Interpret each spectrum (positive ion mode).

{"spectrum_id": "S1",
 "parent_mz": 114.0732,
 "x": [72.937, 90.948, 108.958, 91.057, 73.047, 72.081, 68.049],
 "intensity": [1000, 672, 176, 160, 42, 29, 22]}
No confident match or formula. Eluted at 6.6 min.

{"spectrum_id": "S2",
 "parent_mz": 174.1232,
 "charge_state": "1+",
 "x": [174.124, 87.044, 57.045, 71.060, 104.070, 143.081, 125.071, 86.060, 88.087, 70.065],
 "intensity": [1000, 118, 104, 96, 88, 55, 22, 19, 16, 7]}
Likely formula C7H15N3O2 ([M+H]+, ion C7H16N3O2+). Class: Carboxylic acids and derivatives. Eluted at 7.1 min.
Structure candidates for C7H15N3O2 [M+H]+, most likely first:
0.21 CN=C(NC)NCCCC(=O)O (in silico)
0.79 none of these
Fragment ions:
m/z 57.045 C2H5N2+
m/z 70.065 C4H8N+
m/z 71.060 C3H7N2+
m/z 86.060 C4H8NO+ (loss of C3H8N2O)
m/z 87.044 C4H7O2+ (loss of C3H9N3)
m/z 88.087 C3H10N3+ (loss of C4H6O2)
m/z 104.070 C4H10NO2+ (loss of C3H6N2)
m/z 125.071 C6H9N2O+ (loss of CH7NO)
m/z 143.081 C6H11N2O2+ (loss of CH5N)
m/z 174.124 C7H16N3O2+ precursor

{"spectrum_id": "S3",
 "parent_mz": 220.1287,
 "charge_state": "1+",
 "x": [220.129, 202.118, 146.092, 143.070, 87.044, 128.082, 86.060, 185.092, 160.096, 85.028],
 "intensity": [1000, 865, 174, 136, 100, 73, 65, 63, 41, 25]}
Likely formula C8H17N3O4 ([M+H]+, ion C8H18N3O4+). Eluted at 7.1 min.
Structure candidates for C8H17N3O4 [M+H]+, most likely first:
0.08 NC(N)=NCCCC(=O)OC(CO)CO (in silico)
0.03 N=C(N)NCCCC(=O)OCC(O)CO (in silico)
0.89 none of these
Fragment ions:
m/z 86.060 C4H8NO+
m/z 87.044 C4H7O2+
m/z 128.082 C5H10N3O+ (loss of C3H8O3)
m/z 143.070 C7H11O3+ (loss of CH7N3O)
m/z 146.092 C5H12N3O2+ (loss of C3H6O2)
m/z 160.096 C7H14NO3+ (loss of CH4N2O)
m/z 185.092 C8H13N2O3+ (loss of H2O + NH3)
m/z 202.118 C8H16N3O3+ (loss of H2O)
m/z 220.129 C8H18N3O4+ precursor

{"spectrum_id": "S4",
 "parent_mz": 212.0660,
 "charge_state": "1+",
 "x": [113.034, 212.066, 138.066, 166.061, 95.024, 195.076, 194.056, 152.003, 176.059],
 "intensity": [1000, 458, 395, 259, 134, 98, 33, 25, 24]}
Likely formula C8H9N3O4 ([M+H]+, ion C8H10N3O4+). Class: Carboxylic acids and derivatives. Eluted at 7.1 min.
Fragment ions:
m/z 95.024 C4H3N2O+
m/z 113.034 C4H5N2O2+ (loss of C4H5NO2)
m/z 138.066 C6H8N3O+ (loss of C2H2O3)
m/z 166.061 C7H8N3O2+ (loss of CH2O2)
m/z 212.066 C8H10N3O4+ precursor

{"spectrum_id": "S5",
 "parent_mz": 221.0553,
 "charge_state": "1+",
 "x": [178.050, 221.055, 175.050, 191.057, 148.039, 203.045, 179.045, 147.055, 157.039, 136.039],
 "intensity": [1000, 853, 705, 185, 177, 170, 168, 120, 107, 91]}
Likely formula C10H8N2O4 ([M+H]+, ion C10H9N2O4+). Eluted at 7.2 min.
Structure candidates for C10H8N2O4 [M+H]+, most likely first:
0.08 ON=Cc1ccc(-c2ccc(C=NO)o2)o1
0.03 N,8-dihydroxy-4-oxo-1H-quinoline-2-carboxamide, O=C(NO)c1cc(=O)c2cccc(O)c2[nH]1
0.89 none of these
Fragment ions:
m/z 136.039 C7H6NO2+ (loss of C3H3NO2)
m/z 147.055 C8H7N2O+ (loss of C2H2O3)
m/z 148.039 C8H6NO2+ (loss of C2H3NO2)
m/z 157.039 C9H5N2O+ (loss of CH2O2 + H2O)
m/z 175.050 C9H7N2O2+ (loss of CH2O2)
m/z 178.050 C9H8NO3+ (loss of HNCO)
m/z 179.045 C8H7N2O3+ (loss of C2H2O)
m/z 203.045 C10H7N2O3+ (loss of H2O)
m/z 221.055 C10H9N2O4+ precursor

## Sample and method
Species: Homo sapiens
Material: serum
Method: LC-MS/MS positive, data-dependent MS2 setting IE2
Dataset: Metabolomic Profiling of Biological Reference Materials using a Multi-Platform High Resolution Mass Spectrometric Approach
Tags: Metabolomics, Biofluid
